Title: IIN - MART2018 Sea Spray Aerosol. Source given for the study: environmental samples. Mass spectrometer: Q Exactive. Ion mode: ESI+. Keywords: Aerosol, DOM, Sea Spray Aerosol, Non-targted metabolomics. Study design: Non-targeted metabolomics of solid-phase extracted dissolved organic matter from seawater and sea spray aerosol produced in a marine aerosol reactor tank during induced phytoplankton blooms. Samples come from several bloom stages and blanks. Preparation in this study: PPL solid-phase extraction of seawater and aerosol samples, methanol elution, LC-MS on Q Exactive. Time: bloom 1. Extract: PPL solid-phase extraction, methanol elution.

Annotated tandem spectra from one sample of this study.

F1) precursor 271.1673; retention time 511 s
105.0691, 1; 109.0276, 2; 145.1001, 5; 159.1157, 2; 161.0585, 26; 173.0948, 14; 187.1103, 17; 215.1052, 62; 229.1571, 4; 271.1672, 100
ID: Ion formula C18H23O2+; adduct and structure open.
Peak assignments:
  271.1672 = precursor
  229.1571 = C16H21O+ loss of C2H2O
  215.1052 = C14H15O2+ loss of C4H8
  187.1103 = C13H15O+ loss of C5H8O
  173.0948 = C12H13O+ loss of C6H10O
  161.0585 = C10H9O2+ loss of C8H14
  145.1001 = C11H13+ loss of C7H10O2

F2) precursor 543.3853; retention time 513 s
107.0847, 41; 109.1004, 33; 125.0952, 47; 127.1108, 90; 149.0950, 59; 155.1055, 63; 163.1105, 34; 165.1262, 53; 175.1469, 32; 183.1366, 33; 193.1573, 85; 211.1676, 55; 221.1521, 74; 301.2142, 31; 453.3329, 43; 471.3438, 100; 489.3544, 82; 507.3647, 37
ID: Ion C30H55O8+, likely [M+H]+ of C30H54O8; structure open. Likely class: Prenol lipids.
Peak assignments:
  507.3647 = C30H51O6+ loss of 2 H2O
  489.3544 = C30H49O5+ loss of 3 H2O
  471.3438 = C30H47O4+ loss of H8O4
  453.3329 = C30H45O3+ loss of H10O5
  221.1521 = C14H21O2+
  211.1676 = C13H23O2+
  193.1573 = C13H21O+
  183.1366 = C11H19O2+
  175.1469 = C13H19+
  165.1262 = C11H17O+
  163.1105 = C11H15O+
  155.1055 = C9H15O2+
  149.0950 = C10H13O+
  127.1108 = C8H15O+
  125.0952 = C8H13O+
  109.1004 = C8H13+
  107.0847 = C8H11+

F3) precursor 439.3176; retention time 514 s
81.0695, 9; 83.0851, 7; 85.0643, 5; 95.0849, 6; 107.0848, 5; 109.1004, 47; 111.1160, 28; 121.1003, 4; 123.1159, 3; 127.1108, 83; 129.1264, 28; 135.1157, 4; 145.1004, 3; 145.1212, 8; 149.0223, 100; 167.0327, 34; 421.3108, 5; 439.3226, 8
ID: Tentative composition C29H43O3+.
Peak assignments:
  439.3226 = precursor
  149.0223 = C8H5O3+
  145.1212 = C8H17O2+
  129.1264 = C8H17O+
  127.1108 = C8H15O+
  111.1160 = C8H15+
  109.1004 = C8H13+
  107.0848 = C8H11+
  95.0849 = C7H11+
  85.0643 = C5H9O+
  83.0851 = C6H11+
  81.0695 = C6H9+

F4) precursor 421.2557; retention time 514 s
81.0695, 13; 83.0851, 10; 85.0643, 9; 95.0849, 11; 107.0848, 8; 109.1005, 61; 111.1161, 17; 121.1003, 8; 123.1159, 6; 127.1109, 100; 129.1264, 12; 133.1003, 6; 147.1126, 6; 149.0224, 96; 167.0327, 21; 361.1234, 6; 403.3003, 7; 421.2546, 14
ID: Ion formula C24H37O6+; adduct and structure open.
Peak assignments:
  421.2546 = precursor
  167.0327 = C8H7O4+
  149.0224 = C8H5O3+
  133.1003 = C10H13+
  129.1264 = C8H17O+
  127.1109 = C8H15O+
  123.1159 = C9H15+
  121.1003 = C9H13+
  111.1161 = C8H15+
  109.1005 = C8H13+
  107.0848 = C8H11+
  95.0849 = C7H11+
  85.0643 = C5H9O+
  83.0851 = C6H11+
  81.0695 = C6H9+

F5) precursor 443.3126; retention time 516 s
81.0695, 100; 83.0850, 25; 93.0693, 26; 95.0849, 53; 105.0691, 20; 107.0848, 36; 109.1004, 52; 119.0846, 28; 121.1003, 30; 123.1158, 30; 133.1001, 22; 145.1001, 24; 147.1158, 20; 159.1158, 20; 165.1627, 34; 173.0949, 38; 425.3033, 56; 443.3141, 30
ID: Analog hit: 11-Keto-beta-boswellic acid | CC1CCC2(C)CCC3(C)C(=CC(=O)C4C5(C)CCC(O)C(C)(C(=O)O)C5CCC43C)C2C1C | [M+H]+ | delta -28.0313 | -C2H4. Likely C28H42O4, observed as [M+H]+. Treat the relationship as a lead only.
Peak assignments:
  443.3141 = precursor
  425.3033 = C28H41O3+ loss of H2O
  173.0949 = C12H13O+
  159.1158 = C12H15+
  147.1158 = C11H15+
  145.1001 = C11H13+
  133.1001 = C10H13+
  123.1158 = C9H15+
  121.1003 = C9H13+
  119.0846 = C9H11+
  109.1004 = C8H13+
  107.0848 = C8H11+
  105.0691 = C8H9+
  95.0849 = C7H11+
  93.0693 = C7H9+
  83.0850 = C6H11+
  81.0695 = C6H9+

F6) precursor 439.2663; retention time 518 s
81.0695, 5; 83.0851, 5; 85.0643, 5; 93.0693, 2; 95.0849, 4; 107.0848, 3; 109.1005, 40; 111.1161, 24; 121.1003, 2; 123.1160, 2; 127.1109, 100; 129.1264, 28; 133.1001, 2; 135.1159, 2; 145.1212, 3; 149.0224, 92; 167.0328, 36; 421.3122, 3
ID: Ion C24H39O7+, likely [M+H]+ of C24H38O7; structure open.
Peak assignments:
  167.0328 = C8H7O4+
  149.0224 = C8H5O3+
  129.1264 = C8H17O+
  127.1109 = C8H15O+
  111.1161 = C8H15+
  109.1005 = C8H13+
  95.0849 = C7H11+
  85.0643 = C5H9O+
  83.0851 = C6H11+
  81.0695 = C6H9+

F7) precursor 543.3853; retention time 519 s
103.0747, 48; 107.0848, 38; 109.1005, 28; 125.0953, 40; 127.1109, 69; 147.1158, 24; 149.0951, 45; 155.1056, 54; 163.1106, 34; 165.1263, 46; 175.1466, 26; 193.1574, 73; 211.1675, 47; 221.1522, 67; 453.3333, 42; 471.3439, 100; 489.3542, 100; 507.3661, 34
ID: Ion C30H55O8+, likely [M+H]+ of C30H54O8; structure open. Likely class: Prenol lipids.
Peak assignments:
  507.3661 = C30H51O6+ loss of 2 H2O
  489.3542 = C30H49O5+ loss of 3 H2O
  471.3439 = C30H47O4+ loss of H8O4
  453.3333 = C30H45O3+ loss of H10O5
  221.1522 = C14H21O2+
  211.1675 = C13H23O2+
  193.1574 = C13H21O+
  175.1466 = C13H19+
  165.1263 = C11H17O+
  163.1106 = C11H15O+
  155.1056 = C9H15O2+
  149.0951 = C10H13O+
  147.1158 = C11H15+
  127.1109 = C8H15O+
  125.0953 = C8H13O+
  109.1005 = C8H13+
  107.0848 = C8H11+
  103.0747 = C5H11O2+

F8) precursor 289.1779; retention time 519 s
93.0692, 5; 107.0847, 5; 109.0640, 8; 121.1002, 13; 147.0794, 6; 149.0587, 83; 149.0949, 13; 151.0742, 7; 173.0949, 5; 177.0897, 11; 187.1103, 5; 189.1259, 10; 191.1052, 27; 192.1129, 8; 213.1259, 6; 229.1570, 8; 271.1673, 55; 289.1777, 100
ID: Ion formula C18H25O3+; adduct and structure open.
Peak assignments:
  289.1777 = precursor
  271.1673 = C18H23O2+ loss of H2O
  229.1570 = C16H21O+ loss of C2H4O2
  213.1259 = C15H17O+ loss of C3H8O2
  191.1052 = C12H15O2+ loss of C6H10O
  189.1259 = C13H17O+ loss of C5H8O2
  187.1103 = C13H15O+ loss of C5H10O2
  177.0897 = C11H13O2+ loss of C7H12O
  173.0949 = C12H13O+ loss of C6H12O2
  151.0742 = C9H11O2+ loss of C9H14O
  149.0949 = C10H13O+ loss of C8H12O2
  149.0587 = C9H9O2+ loss of C9H16O
  147.0794 = C10H11O+ loss of C8H14O2
  121.1002 = C9H13+ loss of C9H12O3
  109.0640 = C7H9O+ loss of C11H16O2
  107.0847 = C8H11+ loss of C10H14O3
  93.0692 = C7H9+ loss of C11H16O3

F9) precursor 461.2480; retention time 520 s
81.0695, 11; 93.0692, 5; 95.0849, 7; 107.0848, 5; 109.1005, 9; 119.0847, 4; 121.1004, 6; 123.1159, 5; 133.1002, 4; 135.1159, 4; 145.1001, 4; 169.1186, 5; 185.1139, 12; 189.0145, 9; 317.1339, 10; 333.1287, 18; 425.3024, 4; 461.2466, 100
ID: Ion C24H38NaO7+, likely [M+Na]+ of C24H38O7; structure open.
Peak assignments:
  461.2466 = precursor
  333.1287 = C16H22NaO6+ loss of C8H16O
  317.1339 = C16H22NaO5+ loss of C8H16O2
  189.0145 = C8H6NaO4+
  185.1139 = C8H18NaO3+
  169.1186 = C8H18NaO2+
  145.1001 = C11H13+
  135.1159 = C10H15+
  133.1002 = C10H13+
  123.1159 = C9H15+
  121.1004 = C9H13+
  119.0847 = C9H11+
  109.1005 = C8H13+
  107.0848 = C8H11+
  95.0849 = C7H11+
  93.0692 = C7H9+
  81.0695 = C6H9+

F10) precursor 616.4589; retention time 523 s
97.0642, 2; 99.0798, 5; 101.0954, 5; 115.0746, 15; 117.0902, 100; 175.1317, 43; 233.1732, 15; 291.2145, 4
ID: [M+NH4]+ of C30H62O11: PPG (10), CC(O)COC(C)COC(C)COC(C)COC(C)COC(C)COC(C)COC(C)COC(C)COC(C)CO, or an isomer much like it. Likely class: Organooxygen compounds.
Candidates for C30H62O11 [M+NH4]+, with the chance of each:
  48% PPG (10), CC(O)COC(C)COC(C)COC(C)COC(C)COC(C)COC(C)COC(C)COC(C)COC(C)CO
  10% CC(O)COC(C)COC(C)COC(C)COC(C)COCC(C)OCC(C)OCC(C)OCC(C)OCC(C)O
  42% not listed
Peak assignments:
  291.2145 = C15H31O5+
  233.1732 = C12H25O4+
  175.1317 = C9H19O3+
  117.0902 = C6H13O2+
  115.0746 = C6H11O2+
  101.0954 = C6H13O+
  99.0798 = C6H11O+

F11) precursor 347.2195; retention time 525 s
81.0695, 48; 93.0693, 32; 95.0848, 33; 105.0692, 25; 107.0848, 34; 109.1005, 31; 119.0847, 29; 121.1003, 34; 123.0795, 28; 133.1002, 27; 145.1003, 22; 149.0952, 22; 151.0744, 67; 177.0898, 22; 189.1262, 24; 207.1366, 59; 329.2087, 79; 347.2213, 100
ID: Ion formula C21H31O4+; adduct and structure open.
Peak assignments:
  347.2213 = precursor
  329.2087 = C21H29O3+ loss of H2O
  207.1366 = C13H19O2+ loss of C8H12O2
  189.1262 = C13H17O+ loss of C8H14O3
  177.0898 = C11H13O2+ loss of C10H18O2
  151.0744 = C9H11O2+ loss of C12H20O2
  149.0952 = C10H13O+ loss of C11H18O3
  145.1003 = C11H13+
  133.1002 = C10H13+
  123.0795 = C8H11O+
  121.1003 = C9H13+
  119.0847 = C9H11+
  109.1005 = C8H13+
  107.0848 = C8H11+
  105.0692 = C8H9+
  95.0848 = C7H11+
  93.0693 = C7H9+
  81.0695 = C6H9+

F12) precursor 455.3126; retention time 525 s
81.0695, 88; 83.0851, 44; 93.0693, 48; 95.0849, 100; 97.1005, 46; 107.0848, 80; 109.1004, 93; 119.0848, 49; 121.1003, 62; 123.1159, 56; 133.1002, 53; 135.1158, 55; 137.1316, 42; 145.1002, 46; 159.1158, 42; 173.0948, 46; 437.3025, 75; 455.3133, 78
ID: Ion formula C29H43O4+; adduct and structure open.
Peak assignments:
  455.3133 = precursor
  437.3025 = C29H41O3+ loss of H2O
  173.0948 = C12H13O+
  159.1158 = C12H15+
  145.1002 = C11H13+
  137.1316 = C10H17+
  135.1158 = C10H15+
  133.1002 = C10H13+
  123.1159 = C9H15+
  121.1003 = C9H13+
  119.0848 = C9H11+
  109.1004 = C8H13+
  107.0848 = C8H11+
  97.1005 = C7H13+
  95.0849 = C7H11+
  93.0693 = C7H9+
  83.0851 = C6H11+
  81.0695 = C6H9+

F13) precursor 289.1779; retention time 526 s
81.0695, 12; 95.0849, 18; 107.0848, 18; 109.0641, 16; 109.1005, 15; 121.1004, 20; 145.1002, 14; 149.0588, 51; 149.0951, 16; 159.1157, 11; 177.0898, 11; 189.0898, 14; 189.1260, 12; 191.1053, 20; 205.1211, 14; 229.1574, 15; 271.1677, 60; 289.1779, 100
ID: Ion C18H25O3+, likely [M+H]+ of C18H24O3; structure open.
Peak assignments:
  289.1779 = precursor
  271.1677 = C18H23O2+ loss of H2O
  229.1574 = C16H21O+ loss of C2H4O2
  205.1211 = C13H17O2+ loss of C5H8O
  191.1053 = C12H15O2+ loss of C6H10O
  189.1260 = C13H17O+ loss of C5H8O2
  189.0898 = C12H13O2+ loss of C6H12O
  177.0898 = C11H13O2+ loss of C7H12O
  159.1157 = C12H15+ loss of C6H10O3
  149.0951 = C10H13O+ loss of C8H12O2
  149.0588 = C9H9O2+ loss of C9H16O
  145.1002 = C11H13+ loss of C7H12O3
  121.1004 = C9H13+ loss of C9H12O3
  109.1005 = C8H13+ loss of C10H12O3
  109.0641 = C7H9O+ loss of C11H16O2
  107.0848 = C8H11+ loss of C10H14O3
  95.0849 = C7H11+ loss of C11H14O3
  81.0695 = C6H9+

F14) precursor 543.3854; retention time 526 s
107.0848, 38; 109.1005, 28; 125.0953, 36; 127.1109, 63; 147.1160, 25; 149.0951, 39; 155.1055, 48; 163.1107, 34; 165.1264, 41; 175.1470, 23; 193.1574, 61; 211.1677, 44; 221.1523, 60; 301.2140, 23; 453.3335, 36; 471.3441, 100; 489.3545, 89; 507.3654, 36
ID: Ion C30H55O8+, likely [M+H]+ of C30H54O8; structure open. Likely class: Prenol lipids.
Peak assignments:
  507.3654 = C30H51O6+ loss of 2 H2O
  489.3545 = C30H49O5+ loss of 3 H2O
  471.3441 = C30H47O4+ loss of H8O4
  453.3335 = C30H45O3+ loss of H10O5
  221.1523 = C14H21O2+
  211.1677 = C13H23O2+
  193.1574 = C13H21O+
  175.1470 = C13H19+
  165.1264 = C11H17O+
  163.1107 = C11H15O+
  155.1055 = C9H15O2+
  149.0951 = C10H13O+
  147.1160 = C11H15+
  127.1109 = C8H15O+
  125.0953 = C8H13O+
  109.1005 = C8H13+
  107.0848 = C8H11+

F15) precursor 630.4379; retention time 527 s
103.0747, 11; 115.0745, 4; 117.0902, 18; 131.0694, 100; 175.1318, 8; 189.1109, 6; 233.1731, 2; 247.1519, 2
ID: Ion C30H64NO12+, likely [M+NH4]+ of C30H60O12; structure open.
Candidates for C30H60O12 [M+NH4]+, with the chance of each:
  9% CC(O)COC(C)COC(C)COC(C)COC(C)COC(C)COC(C)COC(C)COC(C)COC(C)C(=O)O (in silico)
  6% CC(O)COC(C)COC(C)COC(C)COC(C)COC(C)COC(C)COC(C)COC(C)COCCC(=O)O
  85% not listed
Peak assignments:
  189.1109 = C9H17O4+
  175.1318 = C9H19O3+
  131.0694 = C6H11O3+
  117.0902 = C6H13O2+
  103.0747 = C5H11O2+

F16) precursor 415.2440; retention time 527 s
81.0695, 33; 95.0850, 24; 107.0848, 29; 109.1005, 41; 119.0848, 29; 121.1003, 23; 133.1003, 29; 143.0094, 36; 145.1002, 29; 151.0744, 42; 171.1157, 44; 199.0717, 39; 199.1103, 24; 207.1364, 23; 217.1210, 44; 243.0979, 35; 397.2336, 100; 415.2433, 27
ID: Ion formula C25H35O5+; adduct and structure open.
Peak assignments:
  415.2433 = precursor
  397.2336 = C25H33O4+ loss of H2O
  217.1210 = C14H17O2+ loss of C11H18O3
  207.1364 = C13H19O2+
  199.1103 = C14H15O+
  171.1157 = C13H15+
  151.0744 = C9H11O2+
  145.1002 = C11H13+
  133.1003 = C10H13+
  121.1003 = C9H13+
  119.0848 = C9H11+
  109.1005 = C8H13+
  107.0848 = C8H11+
  95.0850 = C7H11+
  81.0695 = C6H9+

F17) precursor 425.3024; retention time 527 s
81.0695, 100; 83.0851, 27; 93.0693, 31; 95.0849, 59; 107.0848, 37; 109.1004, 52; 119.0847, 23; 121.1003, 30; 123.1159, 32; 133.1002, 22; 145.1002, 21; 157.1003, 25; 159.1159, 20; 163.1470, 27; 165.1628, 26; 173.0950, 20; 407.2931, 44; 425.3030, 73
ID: Ion formula C28H41O3+; adduct and structure open.
Peak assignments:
  425.3030 = precursor
  173.0950 = C12H13O+
  165.1628 = C12H21+
  163.1470 = C12H19+
  159.1159 = C12H15+
  157.1003 = C12H13+
  145.1002 = C11H13+
  133.1002 = C10H13+
  123.1159 = C9H15+
  121.1003 = C9H13+
  119.0847 = C9H11+
  109.1004 = C8H13+
  107.0848 = C8H11+
  95.0849 = C7H11+
  93.0693 = C7H9+
  83.0851 = C6H11+
  81.0695 = C6H9+

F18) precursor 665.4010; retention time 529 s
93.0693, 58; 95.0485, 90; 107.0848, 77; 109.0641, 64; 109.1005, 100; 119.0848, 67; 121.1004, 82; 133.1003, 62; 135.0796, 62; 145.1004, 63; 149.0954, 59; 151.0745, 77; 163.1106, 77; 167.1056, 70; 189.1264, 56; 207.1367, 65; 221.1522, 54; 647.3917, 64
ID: Ion C40H57O8+; neutral C40H56O8, RDBE 13; structure open.
Peak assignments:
  647.3917 = C40H55O7+ loss of H2O
  221.1522 = C14H21O2+
  207.1367 = C13H19O2+
  189.1264 = C13H17O+
  167.1056 = C10H15O2+
  163.1106 = C11H15O+
  151.0745 = C9H11O2+
  149.0954 = C10H13O+
  145.1004 = C11H13+
  135.0796 = C9H11O+
  133.1003 = C10H13+
  121.1004 = C9H13+
  119.0848 = C9H11+
  109.1005 = C8H13+
  109.0641 = C7H9O+
  107.0848 = C8H11+
  95.0485 = C6H7O+
  93.0693 = C7H9+

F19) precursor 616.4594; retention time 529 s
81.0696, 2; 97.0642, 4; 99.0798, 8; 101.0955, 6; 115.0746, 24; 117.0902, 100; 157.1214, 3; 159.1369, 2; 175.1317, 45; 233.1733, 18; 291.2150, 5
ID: [M+NH4]+ of C30H62O11: PPG (10), CC(O)COC(C)COC(C)COC(C)COC(C)COC(C)COC(C)COC(C)COC(C)COC(C)CO, or an isomer much like it. Likely class: Organooxygen compounds.
Candidates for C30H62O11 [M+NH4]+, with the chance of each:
  48% PPG (10), CC(O)COC(C)COC(C)COC(C)COC(C)COC(C)COC(C)COC(C)COC(C)COC(C)CO
  10% CC(O)COC(C)COC(C)COC(C)COC(C)COCC(C)OCC(C)OCC(C)OCC(C)OCC(C)O
  42% not listed
Peak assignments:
  291.2150 = C15H31O5+
  233.1733 = C12H25O4+
  175.1317 = C9H19O3+
  117.0902 = C6H13O2+
  115.0746 = C6H11O2+
  101.0955 = C6H13O+
  99.0798 = C6H11O+

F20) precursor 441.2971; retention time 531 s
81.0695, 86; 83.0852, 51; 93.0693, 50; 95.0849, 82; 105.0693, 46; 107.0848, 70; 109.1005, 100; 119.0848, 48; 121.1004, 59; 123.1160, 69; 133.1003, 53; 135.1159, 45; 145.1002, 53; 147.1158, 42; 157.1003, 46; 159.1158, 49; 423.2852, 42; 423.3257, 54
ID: Ion formula C28H41O4+; adduct and structure open.
Peak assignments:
  159.1158 = C12H15+
  157.1003 = C12H13+
  147.1158 = C11H15+
  145.1002 = C11H13+
  135.1159 = C10H15+
  133.1003 = C10H13+
  123.1160 = C9H15+
  121.1004 = C9H13+
  119.0848 = C9H11+
  109.1005 = C8H13+
  107.0848 = C8H11+
  105.0693 = C8H9+
  95.0849 = C7H11+
  93.0693 = C7H9+
  83.0852 = C6H11+
  81.0695 = C6H9+
